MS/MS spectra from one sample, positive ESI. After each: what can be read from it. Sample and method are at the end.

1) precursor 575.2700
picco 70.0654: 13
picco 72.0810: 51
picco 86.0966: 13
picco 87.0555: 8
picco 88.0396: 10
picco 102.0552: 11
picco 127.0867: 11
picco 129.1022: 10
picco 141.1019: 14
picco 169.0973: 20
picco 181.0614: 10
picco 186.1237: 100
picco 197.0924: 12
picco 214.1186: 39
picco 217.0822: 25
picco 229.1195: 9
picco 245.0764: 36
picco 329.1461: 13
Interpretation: C23H39N6O11+; most likely C23H38N6O11 as [M+H]+. No structure assigned. Class: Polypeptides. RT 71 s.
Chance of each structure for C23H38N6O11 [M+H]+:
  CC(C)C(NC(=O)C(CCC(=O)O)NC(=O)C(CC(=O)O)NC(=O)C(NC(=O)C(N)CC(N)=O)C(C)C)C(=O)O (in silico), p=0.21
  none of these, p=0.79
Peak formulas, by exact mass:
  70.0654 = C4H8N+
  72.0810 = C4H10N+
  86.0966 = C5H12N+
  87.0555 = C3H7N2O+
  88.0396 = C3H6NO2+
  102.0552 = C4H8NO2+
  127.0867 = C6H11N2O+
  129.1022 = C6H13N2O+
  141.1019 = C7H13N2O+
  169.0973 = C8H13N2O2+
  181.0614 = C8H9N2O3+
  186.1237 = C8H16N3O2+
  197.0924 = C9H13N2O3+
  214.1186 = C9H16N3O3+
  217.0822 = C8H13N2O5+
  229.1195 = C11H13N6+
  245.0764 = C9H13N2O6+
  329.1461 = C13H21N4O6+

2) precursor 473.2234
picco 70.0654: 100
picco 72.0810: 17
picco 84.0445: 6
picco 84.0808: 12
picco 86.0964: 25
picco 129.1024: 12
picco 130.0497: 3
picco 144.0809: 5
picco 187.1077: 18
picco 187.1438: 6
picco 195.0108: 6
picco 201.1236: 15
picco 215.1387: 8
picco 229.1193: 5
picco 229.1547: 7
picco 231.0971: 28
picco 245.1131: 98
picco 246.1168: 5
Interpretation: Composition C20H33N4O9+; not identified further. Class: Polypeptides. RT 72 s.
Peak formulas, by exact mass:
  70.0654 = C4H8N+
  72.0810 = C4H10N+
  84.0445 = C4H6NO+
  84.0808 = C5H10N+
  86.0964 = C5H12N+
  129.1024 = C6H13N2O+
  144.0809 = C10H10N+
  187.1077 = C8H15N2O3+
  187.1438 = C9H19N2O2+
  201.1236 = C9H17N2O3+
  215.1387 = C10H19N2O3+
  229.1193 = C10H17N2O4+
  229.1547 = C11H21N2O3+
  231.0971 = C9H15N2O5+
  245.1131 = C10H17N2O5+

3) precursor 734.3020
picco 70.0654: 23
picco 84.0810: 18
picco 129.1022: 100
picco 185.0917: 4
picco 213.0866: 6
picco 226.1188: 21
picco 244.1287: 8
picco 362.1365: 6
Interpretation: Composition C29H48N7O13S+; not identified further. Class: Polypeptides. RT 73 s.
Peak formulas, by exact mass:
  70.0654 = C4H8N+
  84.0810 = C5H10N+
  129.1022 = C6H13N2O+
  213.0866 = C9H13N2O4+
  226.1188 = C10H16N3O3+
  244.1287 = C10H18N3O4+

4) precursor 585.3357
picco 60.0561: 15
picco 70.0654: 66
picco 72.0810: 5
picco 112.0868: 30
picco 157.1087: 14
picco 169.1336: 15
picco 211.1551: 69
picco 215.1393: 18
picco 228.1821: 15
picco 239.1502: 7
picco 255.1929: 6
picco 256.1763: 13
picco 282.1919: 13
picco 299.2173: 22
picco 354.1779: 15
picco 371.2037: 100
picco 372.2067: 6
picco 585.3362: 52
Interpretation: C25H45N8O8+; most likely C25H44N8O8 as [M+H]+. No structure assigned. Class: Polypeptides. RT 74 s.
Chance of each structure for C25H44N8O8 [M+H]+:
  CC(C)C(NC(=O)C1CCCN1C(=O)C(CC(=O)O)NC(=O)C(NC(=O)C(N)CCCNC(=N)N)C(C)C)C(=O)O (in silico), p=0.16
  none of these, p=0.84
Peak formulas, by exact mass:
  70.0654 = C4H8N+
  72.0810 = C4H10N+
  112.0868 = C5H10N3+
  157.1087 = C6H13N4O+
  169.1336 = C9H17N2O+
  211.1551 = C10H19N4O+
  215.1393 = C10H19N2O3+
  228.1821 = C10H22N5O+
  239.1502 = C11H19N4O2+
  255.1929 = C11H23N6O+
  256.1763 = C11H22N5O2+
  354.1779 = C15H24N5O5+
  371.2037 = C15H27N6O5+
  585.3362 = C25H45N8O8+ precursor

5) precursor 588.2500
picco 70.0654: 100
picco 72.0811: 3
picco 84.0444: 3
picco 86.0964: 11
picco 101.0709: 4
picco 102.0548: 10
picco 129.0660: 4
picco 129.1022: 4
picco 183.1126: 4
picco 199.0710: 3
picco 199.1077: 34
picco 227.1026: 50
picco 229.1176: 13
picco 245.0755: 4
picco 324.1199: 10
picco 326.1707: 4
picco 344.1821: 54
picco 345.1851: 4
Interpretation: C24H38N5O12+; most likely C24H37N5O12 as [M+H]+. No structure assigned. Class: Polypeptides. RT 74 s.
Chance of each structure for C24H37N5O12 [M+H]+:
  CC(C)C(NC(=O)C(CCC(=O)O)NC(=O)C1CCCN1C(=O)C(CC(=O)O)NC(=O)C(N)CCC(=O)O)C(=O)O (in silico), p=0.17
  none of these, p=0.83
Peak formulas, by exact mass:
  70.0654 = C4H8N+
  86.0964 = C5H12N+
  102.0548 = C4H8NO2+
  129.0660 = C5H9N2O2+
  199.1077 = C9H15N2O3+
  227.1026 = C10H15N2O4+
  229.1176 = C10H17N2O4+
  324.1199 = C14H18N3O6+
  344.1821 = C15H26N3O6+

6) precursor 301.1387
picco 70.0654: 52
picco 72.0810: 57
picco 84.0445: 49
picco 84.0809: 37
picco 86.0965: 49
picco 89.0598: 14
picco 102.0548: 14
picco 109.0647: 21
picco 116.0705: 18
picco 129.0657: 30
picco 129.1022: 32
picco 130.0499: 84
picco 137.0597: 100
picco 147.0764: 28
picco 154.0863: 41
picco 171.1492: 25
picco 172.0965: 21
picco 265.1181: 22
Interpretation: C13H21N2O6+; most likely C13H20N2O6 as [M+H]+. No structure assigned. RT 75 s.
Peak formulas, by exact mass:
  70.0654 = C4H8N+
  72.0810 = C4H10N+
  84.0445 = C4H6NO+
  84.0809 = C5H10N+
  86.0965 = C5H12N+
  89.0598 = C4H9O2+
  102.0548 = C4H8NO2+
  109.0647 = C7H9O+
  116.0705 = C5H10NO2+
  129.0657 = C5H9N2O2+
  129.1022 = C6H13N2O+
  130.0499 = C5H8NO3+
  137.0597 = C8H9O2+
  147.0764 = C5H11N2O3+
  154.0863 = C8H12NO2+
  171.1492 = C9H19N2O+
  172.0965 = C8H14NO3+
  265.1181 = C13H17N2O4+ (loss of 2 H2O)

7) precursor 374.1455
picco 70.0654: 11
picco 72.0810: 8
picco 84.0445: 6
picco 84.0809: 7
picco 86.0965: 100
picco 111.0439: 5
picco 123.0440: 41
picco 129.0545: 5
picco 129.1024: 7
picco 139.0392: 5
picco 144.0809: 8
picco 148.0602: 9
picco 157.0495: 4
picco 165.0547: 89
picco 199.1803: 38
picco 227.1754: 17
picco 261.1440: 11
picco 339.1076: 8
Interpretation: Composition C16H24NO9+; not identified further. RT 75 s.
Peak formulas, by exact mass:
  111.0439 = C6H7O2+
  123.0440 = C7H7O2+
  129.0545 = C6H9O3+
  139.0392 = C7H7O3+
  157.0495 = C7H9O4+
  165.0547 = C9H9O3+
  339.1076 = C16H19O8+ (loss of H2O + NH3)

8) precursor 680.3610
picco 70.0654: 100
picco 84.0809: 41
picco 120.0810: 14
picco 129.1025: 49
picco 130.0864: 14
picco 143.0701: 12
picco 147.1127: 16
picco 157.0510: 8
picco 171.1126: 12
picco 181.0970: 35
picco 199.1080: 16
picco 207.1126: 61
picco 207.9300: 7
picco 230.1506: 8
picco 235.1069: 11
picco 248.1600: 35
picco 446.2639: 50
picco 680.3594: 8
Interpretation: C31H50N7O10+; most likely C31H49N7O10 as [M+H]+. No structure assigned. Class: Polypeptides. RT 75 s.
Chance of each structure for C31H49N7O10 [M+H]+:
  CC(O)C(NC(=O)C(NC(=O)C1CCCN1C(=O)C(Cc1ccccc1)NC(=O)C(N)CO)C(C)O)C(=O)NC(CCCCN)C(=O)O (in silico), p=0.19
  none of these, p=0.81
Peak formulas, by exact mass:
  70.0654 = C4H8N+
  84.0809 = C5H10N+
  120.0810 = C8H10N+
  129.1025 = C6H13N2O+
  130.0864 = C6H12NO2+
  143.0701 = C7H11O3+
  147.1127 = C6H15N2O2+
  157.0510 = C8H5N4+
  171.1126 = C8H15N2O2+
  181.0970 = C9H13N2O2+
  199.1080 = C9H15N2O3+
  207.1126 = C11H15N2O2+
  230.1506 = C10H20N3O3+
  235.1069 = C12H15N2O3+
  248.1600 = C10H22N3O4+
  446.2639 = C24H36N3O5+
  680.3594 = C31H50N7O10+ precursor

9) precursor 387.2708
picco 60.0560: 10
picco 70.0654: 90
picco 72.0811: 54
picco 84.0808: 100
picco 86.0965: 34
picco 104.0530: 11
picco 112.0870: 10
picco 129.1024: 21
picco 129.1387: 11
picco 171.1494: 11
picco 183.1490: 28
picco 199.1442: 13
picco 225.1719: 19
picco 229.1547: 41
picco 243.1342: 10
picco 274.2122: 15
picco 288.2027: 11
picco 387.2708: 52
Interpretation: Ion C17H35N6O4+; neutral C17H34N6O4, RDBE 4; structure open. RT 77 s.
Peak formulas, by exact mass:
  70.0654 = C4H8N+
  72.0811 = C4H10N+
  84.0808 = C5H10N+
  86.0965 = C5H12N+
  112.0870 = C5H10N3+
  129.1024 = C6H13N2O+
  129.1387 = C7H17N2+
  171.1494 = C9H19N2O+
  183.1490 = C10H19N2O+
  199.1442 = C10H19N2O2+
  225.1719 = C11H21N4O+
  229.1547 = C11H21N2O3+
  243.1342 = C11H19N2O4+
  274.2122 = C13H28N3O3+
  288.2027 = C12H26N5O3+ (loss of C5H9NO)
  387.2708 = C17H35N6O4+ precursor

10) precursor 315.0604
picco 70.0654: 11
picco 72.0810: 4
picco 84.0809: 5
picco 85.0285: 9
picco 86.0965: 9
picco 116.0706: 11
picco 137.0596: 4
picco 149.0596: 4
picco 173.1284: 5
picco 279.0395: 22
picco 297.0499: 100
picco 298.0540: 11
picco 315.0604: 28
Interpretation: C15H11N2O6+; most likely C15H10N2O6 as [M+H]+. No structure assigned. RT 78 s.
Peak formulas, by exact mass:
  85.0285 = C4H5O2+
  297.0499 = C15H9N2O5+ (loss of H2O)
  315.0604 = C15H11N2O6+ precursor

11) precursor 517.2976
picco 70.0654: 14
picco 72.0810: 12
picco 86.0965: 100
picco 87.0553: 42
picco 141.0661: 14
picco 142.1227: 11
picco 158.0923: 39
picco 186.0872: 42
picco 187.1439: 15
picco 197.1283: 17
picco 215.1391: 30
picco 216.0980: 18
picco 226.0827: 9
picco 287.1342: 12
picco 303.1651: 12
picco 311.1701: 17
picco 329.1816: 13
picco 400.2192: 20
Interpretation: C22H41N6O8+; most likely C22H40N6O8 as [M+H]+. No structure assigned. Class: Carboxylic acids and derivatives. RT 80 s.
Chance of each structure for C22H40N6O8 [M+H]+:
  CC(C)CC(N)C(=O)NC(C(=O)NC(CC(N)=O)C(=O)NC(C)C(=O)NC(C(=O)O)C(C)C)C(C)O (in silico), p=0.10
  none of these, p=0.90
Peak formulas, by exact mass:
  70.0654 = C4H8N+
  72.0810 = C4H10N+
  86.0965 = C5H12N+
  87.0553 = C3H7N2O+
  141.0661 = C6H9N2O2+
  142.1227 = C8H16NO+
  158.0923 = C6H12N3O2+
  186.0872 = C7H12N3O3+
  187.1439 = C9H19N2O2+
  197.1283 = C10H17N2O2+
  215.1391 = C10H19N2O3+
  216.0980 = C8H14N3O4+
  226.0827 = C9H12N3O4+
  287.1342 = C11H19N4O5+
  303.1651 = C12H23N4O5+
  329.1816 = C14H25N4O5+
  400.2192 = C17H30N5O6+

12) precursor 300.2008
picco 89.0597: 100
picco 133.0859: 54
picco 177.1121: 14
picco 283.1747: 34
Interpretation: Hexaethylene glycol, OCCOCCOCCOCCOCCOCCO or a close isomer (C12H26O7, [M+NH4]+). Class: Organooxygen compounds. RT 82 s.
Chance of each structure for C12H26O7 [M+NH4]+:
  Hexaethylene glycol, OCCOCCOCCOCCOCCOCCO, p=0.47
  none of these, p=0.53
Peak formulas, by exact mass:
  89.0597 = C4H9O2+
  133.0859 = C6H13O3+
  283.1747 = C12H27O7+ (loss of NH3)

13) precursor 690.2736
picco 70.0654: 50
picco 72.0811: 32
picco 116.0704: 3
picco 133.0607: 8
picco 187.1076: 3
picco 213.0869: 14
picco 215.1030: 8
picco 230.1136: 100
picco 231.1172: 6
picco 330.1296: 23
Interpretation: Composition C27H44N7O12S+; not identified further. RT 83 s.
Peak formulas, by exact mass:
  70.0654 = C4H8N+
  72.0811 = C4H10N+
  133.0607 = C4H9N2O3+
  213.0869 = C9H13N2O4+
  230.1136 = C9H16N3O4+

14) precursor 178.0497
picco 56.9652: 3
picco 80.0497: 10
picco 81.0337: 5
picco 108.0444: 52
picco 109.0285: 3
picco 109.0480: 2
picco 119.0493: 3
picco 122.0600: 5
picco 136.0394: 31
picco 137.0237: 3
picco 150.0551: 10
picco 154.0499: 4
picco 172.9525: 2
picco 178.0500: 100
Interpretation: Best structure, with high confidence: N-Acetyl Mesalazine, CC(=O)Nc1ccc(O)c(C(=O)O)c1 (C9H9NO4, [M+H-H2O]+). Class: Benzene and substituted derivatives. RT 84 s.
Chance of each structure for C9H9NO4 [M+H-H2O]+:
  N-Acetyl Mesalazine, CC(=O)Nc1ccc(O)c(C(=O)O)c1, p=0.92
  none of these, p=0.08
Peak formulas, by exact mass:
  80.0497 = C5H6N+ (loss of C4H2O3)
  81.0337 = C5H5O+ (loss of C4H3NO2)
  108.0444 = C6H6NO+ (loss of C3H2O2)
  109.0285 = C6H5O2+ (loss of C3H3NO)
  119.0493 = C8H7O+ (loss of CHNO2)
  122.0600 = C7H8NO+ (loss of C2O2)
  136.0394 = C7H6NO2+ (loss of C2H2O)
  137.0237 = C7H5O3+ (loss of C2H3N)
  150.0551 = C8H8NO2+ (loss of CO)
  178.0500 = C9H8NO3+ precursor

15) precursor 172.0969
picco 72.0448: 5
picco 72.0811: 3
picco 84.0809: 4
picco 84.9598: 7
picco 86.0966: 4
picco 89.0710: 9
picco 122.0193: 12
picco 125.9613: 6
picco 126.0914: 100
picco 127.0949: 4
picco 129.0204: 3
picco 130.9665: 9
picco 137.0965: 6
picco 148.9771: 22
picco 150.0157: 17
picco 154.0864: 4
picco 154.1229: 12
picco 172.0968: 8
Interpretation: C8H14NO3+; most likely C8H13NO3 as [M+H]+. No structure assigned. RT 84 s.
Peak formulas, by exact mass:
  72.0448 = C3H6NO+
  126.0914 = C7H12NO+ (loss of CH2O2)
  154.0864 = C8H12NO2+ (loss of H2O)
  172.0968 = C8H14NO3+ precursor

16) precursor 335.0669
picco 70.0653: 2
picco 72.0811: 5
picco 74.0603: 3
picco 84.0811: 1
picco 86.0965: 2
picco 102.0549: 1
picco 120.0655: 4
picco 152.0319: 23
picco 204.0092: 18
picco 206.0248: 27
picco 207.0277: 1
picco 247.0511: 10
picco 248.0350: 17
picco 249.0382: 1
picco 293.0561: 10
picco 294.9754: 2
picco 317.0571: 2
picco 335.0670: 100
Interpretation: C13H16N2NaO5S+; most likely C13H16N2O5S as [M+Na]+. No structure assigned. Class: Carboxylic acids and derivatives. RT 85 s.
Chance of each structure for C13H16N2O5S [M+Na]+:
  Acetaminophen mercapturate, CC(=O)Nc1ccc(O)c(SCC(NC(C)=O)C(=O)O)c1, p=0.48
  none of these, p=0.52
Peak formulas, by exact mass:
  70.0653 = C4H8N+
  72.0811 = C4H10N+
  74.0603 = C3H8NO+
  84.0811 = C5H10N+
  86.0965 = C5H12N+
  102.0549 = C4H8NO2+
  120.0655 = C4H10NO3+
  152.0319 = C5H7NNaO3+
  204.0092 = C8H7NNaO2S+
  206.0248 = C8H9NNaO2S+
  247.0511 = C10H12N2NaO2S+ (loss of C3H4O3)
  248.0350 = C10H11NNaO3S+ (loss of C3H5NO2)
  293.0561 = C11H14N2NaO4S+ (loss of C2H2O)
  317.0571 = C13H14N2NaO4S+ (loss of H2O)
  335.0670 = C13H16N2NaO5S+ precursor

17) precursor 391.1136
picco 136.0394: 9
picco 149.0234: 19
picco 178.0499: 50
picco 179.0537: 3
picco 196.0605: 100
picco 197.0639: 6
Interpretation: Composition C18H19N2O8+; not identified further. Class: Benzene and substituted derivatives. RT 87 s.
Peak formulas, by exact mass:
  136.0394 = C7H6NO2+
  149.0234 = C8H5O3+
  178.0499 = C9H8NO3+
  196.0605 = C9H10NO4+

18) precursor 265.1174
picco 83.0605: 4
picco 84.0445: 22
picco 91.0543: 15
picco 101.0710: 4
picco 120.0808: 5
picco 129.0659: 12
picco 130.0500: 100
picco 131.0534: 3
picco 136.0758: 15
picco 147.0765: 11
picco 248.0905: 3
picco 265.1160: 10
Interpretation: Level 2: Phenylacetylglutamine | C13H16N2O4 | [M+H]+ | N=C(O)CCC(N=C(O)Cc1ccccc1)C(=O)O Isomers are not excluded. (Carboxylic acids and derivatives). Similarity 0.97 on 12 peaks. RT 88 s.
Peak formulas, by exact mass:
  83.0605 = C4H7N2+
  84.0445 = C4H6NO+
  91.0543 = C7H7+ benzyl/tropylium
  101.0710 = C4H9N2O+
  129.0659 = C5H9N2O2+
  130.0500 = C5H8NO3+
  136.0758 = C8H10NO+
  147.0765 = C5H11N2O3+
  265.1160 = C13H17N2O4+ precursor

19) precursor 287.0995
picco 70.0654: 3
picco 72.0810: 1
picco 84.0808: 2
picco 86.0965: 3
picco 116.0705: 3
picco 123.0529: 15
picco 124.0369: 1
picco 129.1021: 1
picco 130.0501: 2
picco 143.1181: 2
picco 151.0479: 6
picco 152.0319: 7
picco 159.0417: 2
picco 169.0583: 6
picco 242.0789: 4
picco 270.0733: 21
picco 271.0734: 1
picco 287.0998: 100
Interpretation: Best structure, with high confidence: Phenylacetylglutamine, NC(=O)CCC(NC(=O)Cc1ccccc1)C(=O)O (C13H16N2O4, [M+Na]+). Class: Carboxylic acids and derivatives. RT 89 s.
Chance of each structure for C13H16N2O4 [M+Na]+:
  Phenylacetylglutamine, NC(=O)CCC(NC(=O)Cc1ccccc1)C(=O)O, p=0.93
  none of these, p=0.07
Peak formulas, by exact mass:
  70.0654 = C4H8N+
  72.0810 = C4H10N+
  84.0808 = C5H10N+
  86.0965 = C5H12N+
  116.0705 = C5H10NO2+
  123.0529 = C4H8N2NaO+
  124.0369 = C4H7NNaO2+
  129.1021 = C6H13N2O+
  130.0501 = C5H8NO3+
  151.0479 = C5H8N2NaO2+
  152.0319 = C5H7NNaO3+
  159.0417 = C8H8NaO2+
  169.0583 = C5H10N2NaO3+
  242.0789 = C12H13NNaO3+ (loss of CH3NO)
  270.0733 = C13H13NNaO4+ (loss of NH3)
  287.0998 = C13H16N2NaO4+ precursor

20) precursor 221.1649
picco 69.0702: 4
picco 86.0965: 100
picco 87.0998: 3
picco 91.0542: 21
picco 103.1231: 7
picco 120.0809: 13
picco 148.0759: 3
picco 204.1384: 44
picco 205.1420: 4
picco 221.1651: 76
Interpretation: C13H21N2O+; most likely C13H20N2O as [M+H]+. No structure assigned. Class: Benzene and substituted derivatives. RT 90 s.
Chance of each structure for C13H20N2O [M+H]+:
  N-(5-aminopentyl)-2-phenylacetamide, NCCCCCNC(=O)Cc1ccccc1 (in silico), p=0.23
  none of these, p=0.77
Peak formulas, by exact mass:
  86.0965 = C5H12N+
  91.0542 = C7H7+
  103.1231 = C5H15N2+
  120.0809 = C8H10N+
  204.1384 = C13H18NO+ (loss of NH3)
  221.1651 = C13H21N2O+ precursor

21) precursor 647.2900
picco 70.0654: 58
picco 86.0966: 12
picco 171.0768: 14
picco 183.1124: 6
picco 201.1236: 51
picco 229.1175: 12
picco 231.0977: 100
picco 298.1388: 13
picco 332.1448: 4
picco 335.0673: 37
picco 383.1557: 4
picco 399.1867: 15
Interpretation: C26H43N6O13+; most likely C26H42N6O13 as [M+H]+. No structure assigned. Class: Polypeptides. RT 92 s.
Chance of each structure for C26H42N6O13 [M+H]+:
  CC(C)CC(NC(=O)C(N)CC(=O)O)C(=O)NC(CO)C(=O)NC(C(=O)N1CCCC1C(=O)NC(CC(=O)O)C(=O)O)C(C)O (in silico), p=0.12
  none of these, p=0.88
Peak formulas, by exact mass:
  70.0654 = C4H8N+
  86.0966 = C5H12N+
  171.0768 = C7H11N2O3+
  183.1124 = C9H15N2O2+
  201.1236 = C9H17N2O3+
  229.1175 = C10H17N2O4+
  231.0977 = C9H15N2O5+
  298.1388 = C13H20N3O5+

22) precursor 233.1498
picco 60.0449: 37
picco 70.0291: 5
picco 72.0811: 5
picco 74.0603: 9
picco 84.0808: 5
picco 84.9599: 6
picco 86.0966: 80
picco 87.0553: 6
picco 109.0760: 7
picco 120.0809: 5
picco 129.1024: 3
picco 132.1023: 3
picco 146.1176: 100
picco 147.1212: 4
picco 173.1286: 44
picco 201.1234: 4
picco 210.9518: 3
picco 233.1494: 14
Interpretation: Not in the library, but it fragments like Ser-Ile (CCC(C)C(NC(=O)C(N)CO)C(=O)O) offset by +14.0157 = +CH2. Likely C10H20N2O4, observed as [M+H]+. Most simply one more CH2 (methylated form or homolog), position undetermined. The link is tentative. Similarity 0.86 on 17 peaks. RT 95 s.
Peak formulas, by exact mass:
  60.0449 = C2H6NO+
  72.0811 = C4H10N+
  74.0603 = C3H8NO+
  84.0808 = C5H10N+
  86.0966 = C5H12N+
  87.0553 = C3H7N2O+
  132.1023 = C6H14NO2+
  146.1176 = C7H16NO2+ (loss of C3H5NO2)
  173.1286 = C8H17N2O2+ (loss of C2H4O2)
  201.1234 = C9H17N2O3+ (loss of CH4O)
  233.1494 = C10H21N2O4+ precursor

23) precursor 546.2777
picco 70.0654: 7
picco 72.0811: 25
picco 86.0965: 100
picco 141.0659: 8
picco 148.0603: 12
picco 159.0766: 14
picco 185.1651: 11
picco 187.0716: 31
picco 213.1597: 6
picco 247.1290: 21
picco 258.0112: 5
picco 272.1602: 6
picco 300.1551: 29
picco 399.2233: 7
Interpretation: C23H40N5O10+; most likely C23H39N5O10 as [M+H]+. No structure assigned. Class: Carboxylic acids and derivatives. RT 96 s.
Chance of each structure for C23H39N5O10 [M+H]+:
  CCC(C)C(NC(=O)C(CCC(=O)O)NC(=O)CN)C(=O)NC(C(=O)NC(CCC(=O)O)C(=O)O)C(C)C (in silico), p=0.13
  none of these, p=0.87
Peak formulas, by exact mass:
  70.0654 = C4H8N+
  72.0811 = C4H10N+
  86.0965 = C5H12N+
  141.0659 = C6H9N2O2+
  148.0603 = C5H10NO4+
  159.0766 = C6H11N2O3+
  185.1651 = C10H21N2O+
  187.0716 = C7H11N2O4+
  213.1597 = C11H21N2O2+
  247.1290 = C10H19N2O5+
  258.0112 = C6H4N5O7+
  272.1602 = C12H22N3O4+
  300.1551 = C13H22N3O5+

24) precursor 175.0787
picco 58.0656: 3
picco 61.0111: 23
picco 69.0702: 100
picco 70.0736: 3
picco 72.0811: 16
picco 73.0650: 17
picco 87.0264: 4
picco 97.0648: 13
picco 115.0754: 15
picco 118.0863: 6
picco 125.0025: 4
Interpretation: Composition C8H15O2S+; not identified further. RT 97 s.
Peak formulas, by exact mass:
  61.0111 = C2H5S+
  69.0702 = C5H9+
  73.0650 = C4H9O+
  87.0264 = C4H7S+ (loss of C4H8O2)
  97.0648 = C6H9O+ (loss of C2H6OS)
  115.0754 = C6H11O2+ (loss of C2H4S)

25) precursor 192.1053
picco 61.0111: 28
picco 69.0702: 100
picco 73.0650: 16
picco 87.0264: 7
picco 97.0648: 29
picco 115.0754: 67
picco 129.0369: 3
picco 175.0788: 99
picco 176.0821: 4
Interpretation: Composition C8H18NO2S+; not identified further. RT 98 s.
Peak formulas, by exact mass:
  61.0111 = C2H5S+
  69.0702 = C5H9+
  73.0650 = C4H9O+
  87.0264 = C4H7S+
  97.0648 = C6H9O+ (loss of C2H9NOS)
  115.0754 = C6H11O2+ (loss of C2H7NS)
  175.0788 = C8H15O2S+ (loss of NH3)

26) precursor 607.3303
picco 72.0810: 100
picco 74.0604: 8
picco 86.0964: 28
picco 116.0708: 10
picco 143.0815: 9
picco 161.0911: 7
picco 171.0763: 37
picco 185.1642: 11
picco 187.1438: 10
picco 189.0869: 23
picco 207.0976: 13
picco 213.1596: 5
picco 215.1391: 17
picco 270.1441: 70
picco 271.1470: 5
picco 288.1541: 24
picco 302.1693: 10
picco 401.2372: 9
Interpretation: C25H47N6O11+; most likely C25H46N6O11 as [M+H]+. No structure assigned. RT 99 s.
Peak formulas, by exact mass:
  72.0810 = C4H10N+
  74.0604 = C3H8NO+
  86.0964 = C5H12N+
  116.0708 = C5H10NO2+
  143.0815 = C6H11N2O2+
  171.0763 = C7H11N2O3+
  185.1642 = C10H21N2O+
  187.1438 = C9H19N2O2+
  189.0869 = C7H13N2O4+
  207.0976 = C7H15N2O5+
  213.1596 = C11H21N2O2+
  215.1391 = C10H19N2O3+
  270.1441 = C12H20N3O4+

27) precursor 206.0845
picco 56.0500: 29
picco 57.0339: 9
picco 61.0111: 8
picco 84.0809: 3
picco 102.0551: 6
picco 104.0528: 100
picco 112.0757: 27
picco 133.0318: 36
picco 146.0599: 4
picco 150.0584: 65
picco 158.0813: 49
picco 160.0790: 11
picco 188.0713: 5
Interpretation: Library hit: CCC(=O)NC(CCSC)C(=O)O; C8H15NO3S; [M+H]+. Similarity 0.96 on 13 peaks. RT 101 s.
Peak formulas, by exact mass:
  56.0500 = C3H6N+
  57.0339 = C3H5O+
  61.0111 = C2H5S+
  102.0551 = C4H8NO2+
  104.0528 = C4H10NS+
  112.0757 = C6H10NO+ (loss of C2H6O2S)
  133.0318 = C5H9O2S+ (loss of C3H7NO)
  150.0584 = C5H12NO2S+ (loss of C3H4O)
  158.0813 = C7H12NO3+ (loss of CH4S)
  160.0790 = C7H14NOS+ (loss of CH2O2)

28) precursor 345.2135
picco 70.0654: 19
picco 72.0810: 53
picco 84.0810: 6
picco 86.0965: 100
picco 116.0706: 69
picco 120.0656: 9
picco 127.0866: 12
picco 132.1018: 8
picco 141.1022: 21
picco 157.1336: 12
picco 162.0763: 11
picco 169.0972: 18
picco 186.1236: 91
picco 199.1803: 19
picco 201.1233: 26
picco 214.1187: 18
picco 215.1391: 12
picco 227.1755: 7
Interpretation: C15H29N4O5+; most likely C15H28N4O5 as [M+H]+. No structure assigned. RT 105 s.
Peak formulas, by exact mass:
  70.0654 = C4H8N+
  72.0810 = C4H10N+
  84.0810 = C5H10N+
  86.0965 = C5H12N+
  116.0706 = C5H10NO2+
  120.0656 = C4H10NO3+
  127.0866 = C6H11N2O+
  132.1018 = C6H14NO2+
  141.1022 = C7H13N2O+
  157.1336 = C8H17N2O+
  162.0763 = C6H12NO4+
  169.0972 = C8H13N2O2+
  186.1236 = C8H16N3O2+
  199.1803 = C11H23N2O+
  201.1233 = C9H17N2O3+
  214.1187 = C9H16N3O3+
  215.1391 = C10H19N2O3+
  227.1755 = C12H23N2O2+

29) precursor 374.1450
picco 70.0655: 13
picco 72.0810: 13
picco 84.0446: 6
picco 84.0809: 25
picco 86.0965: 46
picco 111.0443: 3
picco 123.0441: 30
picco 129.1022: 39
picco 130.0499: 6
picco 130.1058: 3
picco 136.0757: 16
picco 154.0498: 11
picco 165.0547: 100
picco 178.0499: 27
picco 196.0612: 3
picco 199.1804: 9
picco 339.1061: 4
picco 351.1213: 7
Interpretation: Composition C16H24NO9+; not identified further. RT 106 s.
Peak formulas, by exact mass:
  123.0441 = C7H7O2+
  154.0498 = C7H8NO3+
  165.0547 = C9H9O3+
  178.0499 = C9H8NO3+

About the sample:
Acquired on: Q Exactive
Preparation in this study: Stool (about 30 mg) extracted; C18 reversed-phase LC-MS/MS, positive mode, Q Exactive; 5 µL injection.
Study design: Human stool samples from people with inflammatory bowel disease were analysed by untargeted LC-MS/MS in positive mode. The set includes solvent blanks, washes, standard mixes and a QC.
Run type: pooled QC
Method: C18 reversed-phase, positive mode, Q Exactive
Project: SEED - Hyperbaric
Accession: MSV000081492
